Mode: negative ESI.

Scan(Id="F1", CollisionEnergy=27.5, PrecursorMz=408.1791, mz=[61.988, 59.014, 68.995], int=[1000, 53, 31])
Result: Unassigned.

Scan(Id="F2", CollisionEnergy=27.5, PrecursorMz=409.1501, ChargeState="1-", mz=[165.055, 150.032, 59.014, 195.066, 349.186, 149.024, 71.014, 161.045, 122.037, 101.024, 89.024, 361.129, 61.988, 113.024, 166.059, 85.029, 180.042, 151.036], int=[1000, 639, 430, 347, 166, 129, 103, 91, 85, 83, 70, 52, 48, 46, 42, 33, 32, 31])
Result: C20H25O9-; most likely C20H26O9 as [M-H]-. No structure assigned.
Candidates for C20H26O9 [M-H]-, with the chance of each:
- COc1cc(C(O)C(CO)Oc2ccc(C(O)C(O)CO)cc2OC)ccc1O, p=0.49
- something else, p=0.51
Assigned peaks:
- 59.014 C2H3O2-
- 71.014 C3H3O2-
- 89.024 C3H5O3-
- 101.024 C4H5O3-
- 113.024 C5H5O3-
- 149.024 C8H5O3-
- 150.032 C8H6O3-•
- 161.045 C6H9O5-
- 165.055 C9H9O3-
- 195.066 C10H11O4-
- 361.129 C19H21O7- (CH4O2 lost)

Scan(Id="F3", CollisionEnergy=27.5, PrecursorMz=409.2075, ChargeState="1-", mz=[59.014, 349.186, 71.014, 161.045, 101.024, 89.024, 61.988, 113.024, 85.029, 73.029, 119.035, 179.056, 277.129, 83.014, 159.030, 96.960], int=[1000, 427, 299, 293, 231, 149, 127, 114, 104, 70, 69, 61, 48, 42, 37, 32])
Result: Composition C18H33O10-; not identified further.
Assigned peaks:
- 59.014 C2H3O2-
- 71.014 C3H3O2-
- 73.029 C3H5O2-
- 83.014 C4H3O2-
- 85.029 C4H5O2-
- 89.024 C3H5O3-
- 101.024 C4H5O3-
- 113.024 C5H5O3-
- 119.035 C4H7O4-
- 161.045 C6H9O5-
- 179.056 C6H11O6-
- 277.129 C12H21O7- (C6H12O3 lost)
- 349.186 C16H29O8- (C2H4O2 lost)

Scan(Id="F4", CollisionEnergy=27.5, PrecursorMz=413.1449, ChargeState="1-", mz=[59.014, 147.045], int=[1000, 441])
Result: Best ion formula, uncertain: C19H25O10-.
Assigned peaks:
- 59.014 C2H3O2-
- 147.045 C9H7O2-

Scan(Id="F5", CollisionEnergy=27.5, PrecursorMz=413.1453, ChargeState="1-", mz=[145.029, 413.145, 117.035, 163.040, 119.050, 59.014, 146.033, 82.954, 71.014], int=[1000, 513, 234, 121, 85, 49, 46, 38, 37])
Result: C19H25O10-; most likely C19H26O10 as [M-H]-. No structure assigned.
Assigned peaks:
- 59.014 C2H3O2-
- 117.035 C8H5O-
- 119.050 C8H7O-
- 145.029 C9H5O2-
- 163.040 C9H7O3-
- 413.145 C19H25O10- precursor

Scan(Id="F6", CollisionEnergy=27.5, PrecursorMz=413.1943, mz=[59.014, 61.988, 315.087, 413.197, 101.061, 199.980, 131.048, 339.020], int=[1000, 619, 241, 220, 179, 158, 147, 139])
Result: Unassigned.

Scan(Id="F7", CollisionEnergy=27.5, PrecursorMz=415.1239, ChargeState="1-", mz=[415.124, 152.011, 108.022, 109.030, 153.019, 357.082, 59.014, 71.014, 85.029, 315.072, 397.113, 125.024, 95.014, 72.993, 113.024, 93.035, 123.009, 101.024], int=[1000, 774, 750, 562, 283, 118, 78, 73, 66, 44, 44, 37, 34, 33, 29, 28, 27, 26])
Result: C18H23O11-; most likely C18H24O11 as [M-H]-. No structure assigned.
Assigned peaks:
- 59.014 C2H3O2-
- 71.014 C3H3O2-
- 72.993 C2HO3-
- 85.029 C4H5O2-
- 95.014 C5H3O2-
- 108.022 C6H4O2-•
- 109.030 C6H5O2-
- 125.024 C6H5O3-
- 152.011 C7H4O4-•
- 153.019 C7H5O4-
- 315.072 C13H15O9- (C5H8O2 lost)
- 357.082 C15H17O10- (C3H6O lost)
- 397.113 C18H21O10- (H2O lost)
- 415.124 C18H23O11- precursor

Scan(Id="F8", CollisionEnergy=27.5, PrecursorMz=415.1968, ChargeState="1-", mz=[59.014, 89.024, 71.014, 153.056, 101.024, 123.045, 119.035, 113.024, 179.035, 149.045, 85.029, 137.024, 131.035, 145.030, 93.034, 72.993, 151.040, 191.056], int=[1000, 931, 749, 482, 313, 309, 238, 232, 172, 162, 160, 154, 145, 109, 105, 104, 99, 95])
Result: C20H31O9-; most likely C20H32O9 as [M-H]-. No structure assigned.
Assigned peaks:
- 59.014 C2H3O2-
- 71.014 C3H3O2-
- 72.993 C2HO3-
- 85.029 C4H5O2-
- 89.024 C3H5O3-
- 93.034 C6H5O-
- 101.024 C4H5O3-
- 113.024 C5H5O3-
- 119.035 C4H7O4-
- 123.045 C7H7O2-
- 131.035 C5H7O4-
- 137.024 C7H5O3-
- 145.030 C9H5O2-
- 149.045 C5H9O5-
- 151.040 C8H7O3-
- 153.056 C8H9O3-
- 179.035 C9H7O4-
- 191.056 C7H11O6-

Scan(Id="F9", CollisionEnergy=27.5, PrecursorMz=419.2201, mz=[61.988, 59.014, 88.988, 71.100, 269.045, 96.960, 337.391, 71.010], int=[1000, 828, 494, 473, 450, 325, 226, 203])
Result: No confident match or formula.

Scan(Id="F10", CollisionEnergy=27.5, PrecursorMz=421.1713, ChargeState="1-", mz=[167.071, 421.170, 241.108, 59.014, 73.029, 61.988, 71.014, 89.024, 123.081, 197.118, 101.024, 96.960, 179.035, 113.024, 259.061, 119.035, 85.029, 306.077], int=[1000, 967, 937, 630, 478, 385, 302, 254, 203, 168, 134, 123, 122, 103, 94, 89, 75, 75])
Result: Composition C18H29O11-; not identified further.
Assigned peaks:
- 59.014 C2H3O2-
- 71.014 C3H3O2-
- 73.029 C3H5O2-
- 85.029 C4H5O2-
- 89.024 C3H5O3-
- 101.024 C4H5O3-
- 113.024 C5H5O3-
- 119.035 C4H7O4-
- 123.081 C8H11O-
- 167.071 C9H11O3-
- 179.035 C9H7O4-
- 241.108 C12H17O5- (C6H12O6 lost)
- 421.170 C18H29O11- precursor

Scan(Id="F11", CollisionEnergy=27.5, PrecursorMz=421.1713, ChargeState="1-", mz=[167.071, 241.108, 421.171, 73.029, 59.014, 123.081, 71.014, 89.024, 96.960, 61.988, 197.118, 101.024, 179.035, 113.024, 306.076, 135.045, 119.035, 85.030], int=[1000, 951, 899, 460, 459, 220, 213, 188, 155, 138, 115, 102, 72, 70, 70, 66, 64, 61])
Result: Composition C18H29O11-; not identified further.
Assigned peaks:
- 59.014 C2H3O2-
- 71.014 C3H3O2-
- 73.029 C3H5O2-
- 85.030 C4H5O2-
- 89.024 C3H5O3-
- 101.024 C4H5O3-
- 113.024 C5H5O3-
- 119.035 C4H7O4-
- 123.081 C8H11O-
- 135.045 C8H7O2-
- 167.071 C9H11O3-
- 179.035 C9H7O4-
- 197.118 C11H17O3-
- 241.108 C12H17O5- (C6H12O6 lost)
- 421.171 C18H29O11- precursor

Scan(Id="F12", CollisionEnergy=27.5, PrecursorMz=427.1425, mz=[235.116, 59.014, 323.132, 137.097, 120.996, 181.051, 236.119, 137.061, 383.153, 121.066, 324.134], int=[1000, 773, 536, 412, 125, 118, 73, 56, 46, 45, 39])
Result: Unknown.

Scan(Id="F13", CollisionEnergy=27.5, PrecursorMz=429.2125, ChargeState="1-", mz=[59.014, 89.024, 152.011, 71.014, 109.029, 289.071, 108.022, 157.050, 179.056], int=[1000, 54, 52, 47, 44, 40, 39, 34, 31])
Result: C21H33O9-; most likely C21H34O9 as [M-H]-. No structure assigned.
Assigned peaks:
- 59.014 C2H3O2-
- 71.014 C3H3O2-
- 89.024 C3H5O3-
- 109.029 C6H5O2-

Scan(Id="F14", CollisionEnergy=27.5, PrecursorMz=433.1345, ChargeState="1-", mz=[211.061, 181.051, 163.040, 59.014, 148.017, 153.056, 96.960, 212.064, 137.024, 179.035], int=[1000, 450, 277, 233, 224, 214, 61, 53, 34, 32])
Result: Composition C18H25O12-; not identified further.
Assigned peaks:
- 59.014 C2H3O2-
- 153.056 C8H9O3-
- 163.040 C9H7O3-
- 181.051 C9H9O4-
- 211.061 C10H11O5-

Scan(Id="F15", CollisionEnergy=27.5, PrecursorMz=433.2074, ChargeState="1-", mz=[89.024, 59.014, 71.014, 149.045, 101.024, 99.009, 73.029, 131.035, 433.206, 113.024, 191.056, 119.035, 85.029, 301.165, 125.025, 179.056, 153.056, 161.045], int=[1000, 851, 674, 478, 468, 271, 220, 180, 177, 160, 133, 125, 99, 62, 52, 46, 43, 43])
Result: C20H33O10-; most likely C20H34O10 as [M-H]-. No structure assigned.
Assigned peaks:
- 59.014 C2H3O2-
- 71.014 C3H3O2-
- 73.029 C3H5O2-
- 85.029 C4H5O2-
- 89.024 C3H5O3-
- 99.009 C4H3O3-
- 101.024 C4H5O3-
- 113.024 C5H5O3-
- 119.035 C4H7O4-
- 125.025 C6H5O3-
- 131.035 C5H7O4-
- 149.045 C5H9O5-
- 153.056 C8H9O3-
- 161.045 C6H9O5-
- 179.056 C6H11O6-
- 191.056 C7H11O6-
- 301.165 C15H25O6- (C5H8O4 lost)
- 433.206 C20H33O10- precursor

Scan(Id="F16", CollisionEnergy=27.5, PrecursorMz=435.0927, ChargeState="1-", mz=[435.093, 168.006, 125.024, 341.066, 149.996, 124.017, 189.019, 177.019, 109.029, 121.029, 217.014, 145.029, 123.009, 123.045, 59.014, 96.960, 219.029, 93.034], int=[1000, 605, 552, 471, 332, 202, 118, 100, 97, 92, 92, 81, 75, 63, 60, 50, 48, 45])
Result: C20H19O11-; most likely C20H20O11 as [M-H]-. No structure assigned.
Assigned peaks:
- 59.014 C2H3O2-
- 93.034 C6H5O-
- 109.029 C6H5O2-
- 121.029 C7H5O2-
- 123.045 C7H7O2-
- 124.017 C6H4O3-•
- 125.024 C6H5O3-
- 145.029 C9H5O2-
- 168.006 C7H4O5-•
- 177.019 C9H5O4-
- 341.066 C18H13O7- (C2H6O4 lost)
- 435.093 C20H19O11- precursor

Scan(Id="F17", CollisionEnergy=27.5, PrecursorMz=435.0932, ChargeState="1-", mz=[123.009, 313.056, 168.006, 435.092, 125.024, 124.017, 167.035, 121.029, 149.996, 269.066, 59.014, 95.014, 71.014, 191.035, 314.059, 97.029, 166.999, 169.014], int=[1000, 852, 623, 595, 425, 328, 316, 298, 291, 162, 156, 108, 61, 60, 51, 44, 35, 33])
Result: C20H19O11-; most likely C20H20O11 as [M-H]-. No structure assigned.
Assigned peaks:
- 59.014 C2H3O2-
- 71.014 C3H3O2-
- 95.014 C5H3O2-
- 97.029 C5H5O2-
- 121.029 C7H5O2-
- 124.017 C6H4O3-•
- 125.024 C6H5O3-
- 167.035 C8H7O4-
- 168.006 C7H4O5-•
- 191.035 C10H7O4-
- 269.066 C12H13O7- (C8H6O4 lost)
- 313.056 C13H13O9- (C7H6O2 lost)
- 435.092 C20H19O11- precursor

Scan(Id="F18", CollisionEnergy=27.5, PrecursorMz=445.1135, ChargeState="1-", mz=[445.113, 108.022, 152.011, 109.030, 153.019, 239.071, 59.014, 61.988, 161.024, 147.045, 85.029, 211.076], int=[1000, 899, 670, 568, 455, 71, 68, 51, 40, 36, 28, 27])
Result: C22H21O10-; most likely C22H22O10 as [M-H]-. No structure assigned.
Assigned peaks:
- 59.014 C2H3O2-
- 108.022 C6H4O2-•
- 109.030 C6H5O2-
- 147.045 C9H7O2-
- 152.011 C7H4O4-•
- 153.019 C7H5O4-
- 161.024 C9H5O3-
- 239.071 C15H11O3-
- 445.113 C22H21O10- precursor

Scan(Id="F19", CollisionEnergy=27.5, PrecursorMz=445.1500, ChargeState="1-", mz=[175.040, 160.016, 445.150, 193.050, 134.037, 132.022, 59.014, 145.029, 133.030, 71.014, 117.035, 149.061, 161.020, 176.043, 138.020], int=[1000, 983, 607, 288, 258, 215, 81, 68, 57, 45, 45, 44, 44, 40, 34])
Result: C23H25O9-; most likely C23H26O9 as [M-H]-. No structure assigned. Class: Cinnamic acids and derivatives.
Assigned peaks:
- 59.014 C2H3O2-
- 71.014 C3H3O2-
- 117.035 C8H5O-
- 133.030 C8H5O2-
- 134.037 C8H6O2-•
- 145.029 C9H5O2-
- 149.061 C9H9O2-
- 175.040 C10H7O3-
- 193.050 C10H9O4-
- 445.150 C23H25O9- precursor

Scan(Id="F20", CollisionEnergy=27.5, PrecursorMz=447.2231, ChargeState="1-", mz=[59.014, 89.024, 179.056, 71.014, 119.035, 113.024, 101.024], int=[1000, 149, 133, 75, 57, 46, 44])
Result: Composition C21H35O10-; not identified further.
Assigned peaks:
- 59.014 C2H3O2-
- 71.014 C3H3O2-
- 89.024 C3H5O3-
- 101.024 C4H5O3-
- 113.024 C5H5O3-
- 119.035 C4H7O4-
- 179.056 C6H11O6-

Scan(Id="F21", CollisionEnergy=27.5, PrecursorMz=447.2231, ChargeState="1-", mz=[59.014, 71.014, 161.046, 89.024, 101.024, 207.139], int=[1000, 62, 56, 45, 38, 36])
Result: Composition C21H35O10-; not identified further. Class: Prenol lipids.
Assigned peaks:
- 59.014 C2H3O2-
- 71.014 C3H3O2-
- 89.024 C3H5O3-
- 161.046 C6H9O5-

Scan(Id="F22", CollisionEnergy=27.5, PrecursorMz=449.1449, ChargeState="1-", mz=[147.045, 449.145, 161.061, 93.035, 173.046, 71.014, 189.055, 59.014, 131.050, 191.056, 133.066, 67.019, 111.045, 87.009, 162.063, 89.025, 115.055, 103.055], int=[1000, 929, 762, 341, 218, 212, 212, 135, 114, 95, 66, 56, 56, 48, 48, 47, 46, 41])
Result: C22H25O10-; most likely C22H26O10 as [M-H]-. No structure assigned.
Assigned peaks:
- 59.014 C2H3O2-
- 67.019 C4H3O-
- 71.014 C3H3O2-
- 87.009 C3H3O3-
- 89.025 C3H5O3-
- 93.035 C6H5O-
- 103.055 C8H7-
- 111.045 C6H7O2-
- 115.055 C9H7-
- 131.050 C9H7O-
- 133.066 C9H9O-
- 147.045 C9H7O2-
- 161.061 C10H9O2-
- 173.046 C7H9O5-
- 189.055 C11H9O3-
- 191.056 C7H11O6-
- 449.145 C22H25O10- precursor

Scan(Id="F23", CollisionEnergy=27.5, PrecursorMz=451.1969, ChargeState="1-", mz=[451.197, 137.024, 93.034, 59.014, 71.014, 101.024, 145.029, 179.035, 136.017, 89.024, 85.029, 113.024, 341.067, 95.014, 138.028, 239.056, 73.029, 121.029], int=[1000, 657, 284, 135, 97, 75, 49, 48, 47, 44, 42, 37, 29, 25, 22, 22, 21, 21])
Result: C23H31O9-; most likely C23H32O9 as [M-H]-. No structure assigned.
Assigned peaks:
- 59.014 C2H3O2-
- 71.014 C3H3O2-
- 85.029 C4H5O2-
- 89.024 C3H5O3-
- 93.034 C6H5O-
- 101.024 C4H5O3-
- 113.024 C5H5O3-
- 137.024 C7H5O3-
- 145.029 C9H5O2-
- 179.035 C9H7O4-
- 451.197 C23H31O9- precursor

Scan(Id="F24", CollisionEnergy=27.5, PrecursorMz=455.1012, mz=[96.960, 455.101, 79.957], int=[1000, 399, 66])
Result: Unassigned.

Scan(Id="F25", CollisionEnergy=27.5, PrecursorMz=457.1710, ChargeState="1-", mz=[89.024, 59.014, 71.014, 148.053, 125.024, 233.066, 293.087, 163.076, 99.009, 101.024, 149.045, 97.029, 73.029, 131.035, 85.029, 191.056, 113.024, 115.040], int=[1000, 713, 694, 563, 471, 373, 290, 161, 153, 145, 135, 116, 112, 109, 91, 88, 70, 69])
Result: C21H29O11-; most likely C21H30O11 as [M-H]-. No structure assigned.
Candidates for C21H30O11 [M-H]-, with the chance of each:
- 2-Methoxy-4-allylphenyl 6-O-apio-furanosyl-glucopyranoside, C=CCc1ccc(OC2OC(COC3OCC(O)(CO)C3O)C(O)C(O)C2O)c(OC)c1, p=0.46
- Gein, C=CCc1ccc(OC2OC(COC3OCC(O)C(O)C3O)C(O)C(O)C2O)c(OC)c1, p=0.05
- something else, p=0.49
Assigned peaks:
- 59.014 C2H3O2-
- 71.014 C3H3O2-
- 73.029 C3H5O2-
- 85.029 C4H5O2-
- 89.024 C3H5O3-
- 97.029 C5H5O2-
- 99.009 C4H3O3-
- 101.024 C4H5O3-
- 113.024 C5H5O3-
- 115.040 C5H7O3-
- 125.024 C6H5O3-
- 131.035 C5H7O4-
- 148.053 C9H8O2-•
- 149.045 C5H9O5-
- 163.076 C10H11O2-
- 191.056 C7H11O6-
- 233.066 C9H13O7-
- 293.087 C11H17O9- (C10H12O2 lost)

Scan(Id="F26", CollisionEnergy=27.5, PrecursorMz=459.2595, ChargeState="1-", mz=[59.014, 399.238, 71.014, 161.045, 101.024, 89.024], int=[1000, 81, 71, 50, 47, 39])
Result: Composition C23H39O9-; not identified further.
Assigned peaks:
- 59.014 C2H3O2-
- 71.014 C3H3O2-
- 101.024 C4H5O3-
- 161.045 C6H9O5-
- 399.238 C21H35O7- (C2H4O2 lost)

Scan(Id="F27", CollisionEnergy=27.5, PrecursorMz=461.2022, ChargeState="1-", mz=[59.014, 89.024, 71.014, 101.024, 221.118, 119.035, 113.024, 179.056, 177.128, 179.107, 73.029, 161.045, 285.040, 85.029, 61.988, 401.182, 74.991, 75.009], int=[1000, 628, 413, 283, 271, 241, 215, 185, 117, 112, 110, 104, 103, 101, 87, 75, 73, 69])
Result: Composition C21H33O11-; not identified further.
Assigned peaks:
- 59.014 C2H3O2-
- 71.014 C3H3O2-
- 73.029 C3H5O2-
- 75.009 C2H3O3-
- 85.029 C4H5O2-
- 89.024 C3H5O3-
- 101.024 C4H5O3-
- 113.024 C5H5O3-
- 119.035 C4H7O4-
- 161.045 C6H9O5-
- 177.128 C12H17O-
- 179.056 C6H11O6-
- 179.107 C11H15O2-
- 221.118 C13H17O3-
- 401.182 C19H29O9- (C2H4O2 lost)

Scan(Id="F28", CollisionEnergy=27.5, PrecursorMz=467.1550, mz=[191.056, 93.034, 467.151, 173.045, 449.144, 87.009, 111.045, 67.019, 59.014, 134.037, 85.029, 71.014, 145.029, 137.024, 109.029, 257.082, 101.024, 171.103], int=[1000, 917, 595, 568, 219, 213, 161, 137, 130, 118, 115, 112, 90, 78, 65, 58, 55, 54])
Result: Unassigned.

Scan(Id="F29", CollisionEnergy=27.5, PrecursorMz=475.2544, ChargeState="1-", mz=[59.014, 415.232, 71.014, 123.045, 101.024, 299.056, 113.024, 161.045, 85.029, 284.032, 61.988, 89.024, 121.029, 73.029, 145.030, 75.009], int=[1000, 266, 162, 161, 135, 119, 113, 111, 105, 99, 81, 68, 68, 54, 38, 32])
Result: Composition C23H39O10-; not identified further.
Assigned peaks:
- 59.014 C2H3O2-
- 71.014 C3H3O2-
- 73.029 C3H5O2-
- 85.029 C4H5O2-
- 89.024 C3H5O3-
- 101.024 C4H5O3-
- 113.024 C5H5O3-
- 121.029 C7H5O2-
- 123.045 C7H7O2-
- 161.045 C6H9O5-

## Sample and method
Species named by the depositors: Salix chienii
Mass spectrometer: Q Exactive
Data set: Reference metabolome of Salix chienii, several tissues, redundant spectra removed
